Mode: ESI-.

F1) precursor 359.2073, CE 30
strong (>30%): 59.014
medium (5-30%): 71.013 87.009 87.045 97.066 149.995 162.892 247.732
Ion formula C18H31O7-; adduct and structure open. Estimated probability 0.98. Retention 653 s.
Peak formulas, by exact mass: 97.066 C6H9O- | 87.045 C4H7O2- | 87.009 C3H3O3- | 71.013 C3H3O2- | 59.014 C2H3O2-

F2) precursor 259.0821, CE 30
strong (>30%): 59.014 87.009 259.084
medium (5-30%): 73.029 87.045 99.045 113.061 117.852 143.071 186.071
Ion formula C11H15O7-; adduct and structure open. Estimated probability 0.99. Retention 651 s.
Peak formulas, by exact mass: 259.084 C11H15O7- (precursor) | 143.071 C7H11O3- | 113.061 C6H9O2- | 99.045 C5H7O2- | 87.045 C4H7O2- | 87.009 C3H3O3- | 73.029 C3H5O2- | 59.014 C2H3O2-

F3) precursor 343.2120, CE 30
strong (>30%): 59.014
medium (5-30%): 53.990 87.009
Ion formula C18H31O6-; adduct and structure open. Estimated probability 0.98. Retention 652 s.
Peak formulas, by exact mass: 87.009 C3H3O3- | 59.014 C2H3O2-

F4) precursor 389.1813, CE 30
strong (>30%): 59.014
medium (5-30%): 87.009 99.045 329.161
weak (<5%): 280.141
Ion formula C18H29O9-; adduct and structure open. Estimated probability 0.98. Retention 653 s.
Peak formulas, by exact mass: 329.161 C16H25O7- | 99.045 C5H7O2- | 87.009 C3H3O3- | 59.014 C2H3O2-

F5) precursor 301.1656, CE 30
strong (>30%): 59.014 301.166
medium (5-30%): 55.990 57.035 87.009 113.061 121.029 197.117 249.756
Ion formula C15H25O6-; adduct and structure open. Estimated probability 0.99. Retention 651 s.
Peak formulas, by exact mass: 301.166 C15H25O6- (precursor) | 121.029 C7H5O2- | 113.061 C6H9O2- | 87.009 C3H3O3- | 59.014 C2H3O2- | 57.035 C3H5O-

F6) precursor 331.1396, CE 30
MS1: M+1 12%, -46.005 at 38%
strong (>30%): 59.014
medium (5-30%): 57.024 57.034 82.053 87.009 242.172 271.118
Ion formula C15H23O8-; adduct and structure open. Estimated probability 0.99. Retention 651 s.
Peak formulas, by exact mass: 271.118 C13H19O6- | 87.009 C3H3O3- | 59.014 C2H3O2- | 57.034 C3H5O-

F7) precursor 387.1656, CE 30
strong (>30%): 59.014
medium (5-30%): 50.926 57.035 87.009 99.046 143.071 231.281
Ion formula C18H27O9-; adduct and structure open. Estimated probability 0.99. Retention 650 s.
Peak formulas, by exact mass: 143.071 C7H11O3- | 99.046 C5H7O2- | 87.009 C3H3O3- | 59.014 C2H3O2- | 57.035 C3H5O-

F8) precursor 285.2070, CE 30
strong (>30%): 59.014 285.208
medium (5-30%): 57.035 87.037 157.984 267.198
Ion formula C16H29O4-; adduct and structure open. Estimated probability 0.99. Retention 652 s.
Peak formulas, by exact mass: 285.208 C16H29O4- (precursor) | 59.014 C2H3O2- | 57.035 C3H5O-

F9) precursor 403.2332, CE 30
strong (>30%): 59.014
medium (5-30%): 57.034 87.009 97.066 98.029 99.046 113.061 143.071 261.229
Ion formula C20H35O8-; adduct and structure open. Estimated probability 0.98. Retention 652 s.
Peak formulas, by exact mass: 143.071 C7H11O3- | 113.061 C6H9O2- | 99.046 C5H7O2- | 97.066 C6H9O- | 87.009 C3H3O3- | 59.014 C2H3O2- | 57.034 C3H5O-

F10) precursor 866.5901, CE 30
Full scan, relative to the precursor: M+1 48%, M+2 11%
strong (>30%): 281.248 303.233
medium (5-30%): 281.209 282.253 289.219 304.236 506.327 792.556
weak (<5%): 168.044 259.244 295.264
[M+CH3COO]- of PC 18:1_20:4, C46H82NO8P (rule-based lipid annotation). Retention 654 s.
Peak formulas, by exact mass: 792.556 C45H79NO8P- | 506.327 C25H49NO7P- | 303.233 C20H31O2- | 281.248 C18H33O2- | 168.044 C4H11NO4P-

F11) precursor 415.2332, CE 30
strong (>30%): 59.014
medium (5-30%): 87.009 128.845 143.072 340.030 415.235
Ion formula C21H35O8-; adduct and structure open. Estimated probability 0.93. Retention 653 s.
Peak formulas, by exact mass: 415.235 C21H35O8- (precursor) | 143.072 C7H11O3- | 87.009 C3H3O3- | 59.014 C2H3O2-

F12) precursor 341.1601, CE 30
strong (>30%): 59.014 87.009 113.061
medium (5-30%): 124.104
Ion formula C17H25O7-; adduct and structure open. Estimated probability 0.99. Retention 652 s.
Peak formulas, by exact mass: 113.061 C6H9O2- | 87.009 C3H3O3- | 59.014 C2H3O2-

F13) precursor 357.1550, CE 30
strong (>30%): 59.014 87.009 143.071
Ion formula C17H25O8-; adduct and structure open. Estimated probability 0.96. Retention 650 s.
Peak formulas, by exact mass: 143.071 C7H11O3- | 87.009 C3H3O3- | 59.014 C2H3O2-

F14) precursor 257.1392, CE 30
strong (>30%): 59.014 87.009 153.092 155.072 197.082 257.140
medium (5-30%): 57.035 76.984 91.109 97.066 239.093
Ion formula C13H21O5-; adduct and structure open. Estimated probability 1.00. Retention 650 s.
Peak formulas, by exact mass: 257.140 C13H21O5- (precursor) | 197.082 C10H13O4- | 155.072 C8H11O3- | 153.092 C9H13O2- | 97.066 C6H9O- | 87.009 C3H3O3- | 59.014 C2H3O2- | 57.035 C3H5O-

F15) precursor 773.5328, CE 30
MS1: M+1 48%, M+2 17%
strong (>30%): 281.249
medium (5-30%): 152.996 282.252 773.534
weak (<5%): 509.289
Head-group and chain ions give phosphatidylglycerol (or its isomer BMP): PG 18:1_18:1, C42H79O10P, [M-H]-. Retention 654 s.
Peak formulas, by exact mass: 773.534 C42H78O10P- (precursor) | 281.249 C18H33O2- | 152.996 C3H6O5P-

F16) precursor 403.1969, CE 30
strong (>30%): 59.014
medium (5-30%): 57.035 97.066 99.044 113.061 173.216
Ion formula C19H31O9-; adduct and structure open. Estimated probability 0.99. Retention 653 s.
Peak formulas, by exact mass: 113.061 C6H9O2- | 99.044 C5H7O2- | 97.066 C6H9O- | 59.014 C2H3O2- | 57.035 C3H5O-

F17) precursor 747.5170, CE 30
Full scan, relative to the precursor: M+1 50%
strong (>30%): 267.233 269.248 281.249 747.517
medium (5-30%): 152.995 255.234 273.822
Level 3: PG 34:1 | C40H77O10P | [M-H]-. Retention 650 s.
Peak formulas, by exact mass: 747.517 C40H76O10P- (precursor) | 281.249 C18H33O2- | 269.248 C17H33O2- | 267.233 C17H31O2- | 255.234 C16H31O2- | 152.995 C3H6O5P-

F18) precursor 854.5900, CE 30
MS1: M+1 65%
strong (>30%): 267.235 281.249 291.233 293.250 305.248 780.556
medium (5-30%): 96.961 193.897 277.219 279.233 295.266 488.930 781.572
PC 18:1_19:3, C45H82NO8P, [M+CH3COO]-; phosphatidylcholine by its class-specific fragments. Double-bond positions are not determined. Retention 650 s.
Peak formulas, by exact mass: 780.556 C44H79NO8P- | 305.248 C20H33O2- | 291.233 C19H31O2- | 281.249 C18H33O2- | 279.233 C18H31O2-

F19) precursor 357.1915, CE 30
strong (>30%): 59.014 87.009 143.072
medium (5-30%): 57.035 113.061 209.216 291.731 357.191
Ion formula C18H29O7-; adduct and structure open. Estimated probability 0.99. Retention 653 s.
Peak formulas, by exact mass: 357.191 C18H29O7- (precursor) | 143.072 C7H11O3- | 113.061 C6H9O2- | 87.009 C3H3O3- | 59.014 C2H3O2- | 57.035 C3H5O-

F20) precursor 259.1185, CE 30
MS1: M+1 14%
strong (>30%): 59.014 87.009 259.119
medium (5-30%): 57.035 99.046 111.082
Ion formula C12H19O6-; adduct and structure open. Estimated probability 0.99. Retention 651 s.
Peak formulas, by exact mass: 259.119 C12H19O6- (precursor) | 111.082 C7H11O- | 99.046 C5H7O2- | 87.009 C3H3O3- | 59.014 C2H3O2- | 57.035 C3H5O-

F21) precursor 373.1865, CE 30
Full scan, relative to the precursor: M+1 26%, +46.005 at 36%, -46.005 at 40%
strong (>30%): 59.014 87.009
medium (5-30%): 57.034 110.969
Ion formula C18H29O8-; adduct and structure open. Estimated probability 0.98. Retention 653 s.
Peak formulas, by exact mass: 87.009 C3H3O3- | 59.014 C2H3O2- | 57.034 C3H5O-

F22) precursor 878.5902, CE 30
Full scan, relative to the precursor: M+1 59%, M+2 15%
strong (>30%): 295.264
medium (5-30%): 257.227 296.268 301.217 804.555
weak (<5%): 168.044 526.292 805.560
Head-group and chain ions give phosphatidylcholine: PC 19:1_20:5, C47H82NO8P, [M+CH3COO]-. Retention 653 s.
Peak formulas, by exact mass: 804.555 C46H79NO8P- | 301.217 C20H29O2- | 295.264 C19H35O2- | 257.227 C19H29-

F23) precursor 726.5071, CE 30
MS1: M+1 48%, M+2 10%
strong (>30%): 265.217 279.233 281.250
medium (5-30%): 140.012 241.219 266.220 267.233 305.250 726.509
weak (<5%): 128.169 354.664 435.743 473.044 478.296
Head-group and chain ions give phosphatidylethanolamine: PE 17:2_18:1, C40H74NO8P, [M-H]-. Retention 653 s.
Peak formulas, by exact mass: 726.509 C40H73NO8P- (precursor) | 279.233 C18H31O2- | 267.233 C17H31O2- | 265.217 C17H29O2- | 140.012 C2H7NO4P-

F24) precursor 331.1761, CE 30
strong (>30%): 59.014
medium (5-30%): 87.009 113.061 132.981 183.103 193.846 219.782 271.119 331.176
Ion formula C16H27O7-; adduct and structure open. Estimated probability 0.98. Retention 653 s.
Peak formulas, by exact mass: 331.176 C16H27O7- (precursor) | 271.119 C13H19O6- | 183.103 C10H15O3- | 113.061 C6H9O2- | 87.009 C3H3O3- | 59.014 C2H3O2-

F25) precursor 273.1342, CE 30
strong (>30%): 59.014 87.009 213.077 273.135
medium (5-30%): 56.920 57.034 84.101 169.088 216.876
Ion formula C13H21O6-; adduct and structure open. Estimated probability 1.00. Retention 653 s.
Peak formulas, by exact mass: 273.135 C13H21O6- (precursor) | 213.077 C10H13O5- | 169.088 C9H13O3- | 87.009 C3H3O3- | 59.014 C2H3O2- | 57.034 C3H5O-

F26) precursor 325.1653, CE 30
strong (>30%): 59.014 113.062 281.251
Ion formula C17H25O6-; adduct and structure open. This ion alone may not settle the call. Estimated probability 0.95. Retention 652 s.
Peak formulas, by exact mass: 113.062 C6H9O2- | 59.014 C2H3O2-

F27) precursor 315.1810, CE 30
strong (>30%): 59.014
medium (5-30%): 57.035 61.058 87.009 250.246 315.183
Ion formula C16H27O6-; adduct and structure open. Estimated probability 0.99. Retention 650 s.
Peak formulas, by exact mass: 315.183 C16H27O6- (precursor) | 87.009 C3H3O3- | 59.014 C2H3O2- | 57.035 C3H5O-

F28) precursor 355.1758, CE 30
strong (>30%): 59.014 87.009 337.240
Ion formula C18H27O7-; adduct and structure open. Estimated probability 0.95. Retention 652 s.
Peak formulas, by exact mass: 87.009 C3H3O3- | 59.014 C2H3O2-

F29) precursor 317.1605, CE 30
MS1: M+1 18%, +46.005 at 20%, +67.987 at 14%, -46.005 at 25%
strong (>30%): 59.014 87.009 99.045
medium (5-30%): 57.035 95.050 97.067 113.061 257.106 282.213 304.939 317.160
Ion formula C15H25O7-; adduct and structure open. Estimated probability 0.92. Retention 653 s.
Peak formulas, by exact mass: 317.160 C15H25O7- (precursor) | 113.061 C6H9O2- | 99.045 C5H7O2- | 97.067 C6H9O- | 95.050 C6H7O- | 87.009 C3H3O3- | 59.014 C2H3O2- | 57.035 C3H5O-

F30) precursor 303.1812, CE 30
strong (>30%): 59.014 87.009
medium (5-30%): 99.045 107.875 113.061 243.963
Ion formula C15H27O6-; adduct and structure open. Estimated probability 0.98. Retention 653 s.
Peak formulas, by exact mass: 113.061 C6H9O2- | 99.045 C5H7O2- | 87.009 C3H3O3- | 59.014 C2H3O2-

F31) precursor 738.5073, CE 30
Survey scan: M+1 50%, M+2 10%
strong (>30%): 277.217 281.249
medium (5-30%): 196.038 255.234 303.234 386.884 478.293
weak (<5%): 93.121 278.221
phosphatidylethanolamine; PE 18:1_18:3; C41H74NO8P; [M-H]-. Retention 654 s.
Peak formulas, by exact mass: 478.293 C23H45NO7P- | 281.249 C18H33O2- | 277.217 C18H29O2- | 196.038 C5H11NO5P-

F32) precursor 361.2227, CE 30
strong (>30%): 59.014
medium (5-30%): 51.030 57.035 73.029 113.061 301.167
Ion formula C18H33O7-; adduct and structure open. Estimated probability 0.99. Retention 652 s.
Peak formulas, by exact mass: 301.167 C15H25O6- | 113.061 C6H9O2- | 73.029 C3H5O2- | 59.014 C2H3O2- | 57.035 C3H5O-

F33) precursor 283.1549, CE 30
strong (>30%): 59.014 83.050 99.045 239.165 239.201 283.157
Ion formula C15H23O5-; adduct and structure open. Estimated probability 1.00. Retention 652 s.
Peak formulas, by exact mass: 283.157 C15H23O5- (precursor) | 239.165 C14H23O3- | 99.045 C5H7O2- | 83.050 C5H7O- | 59.014 C2H3O2-

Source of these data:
Sample origin: Caenorhabditis elegans
MS platform: Thermo Orbitrap ID-X Tribrid
Preparation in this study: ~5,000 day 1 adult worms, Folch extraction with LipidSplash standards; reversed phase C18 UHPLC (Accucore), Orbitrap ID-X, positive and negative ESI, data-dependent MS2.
Material: whole worms (day 1 adults)
Genotype: osm-8(dr170) mutant
Medium: NGM plates with OP50, 51 mM NaCl
Method: negative mode lipidomics, C18
Time: day 1 adult
Title: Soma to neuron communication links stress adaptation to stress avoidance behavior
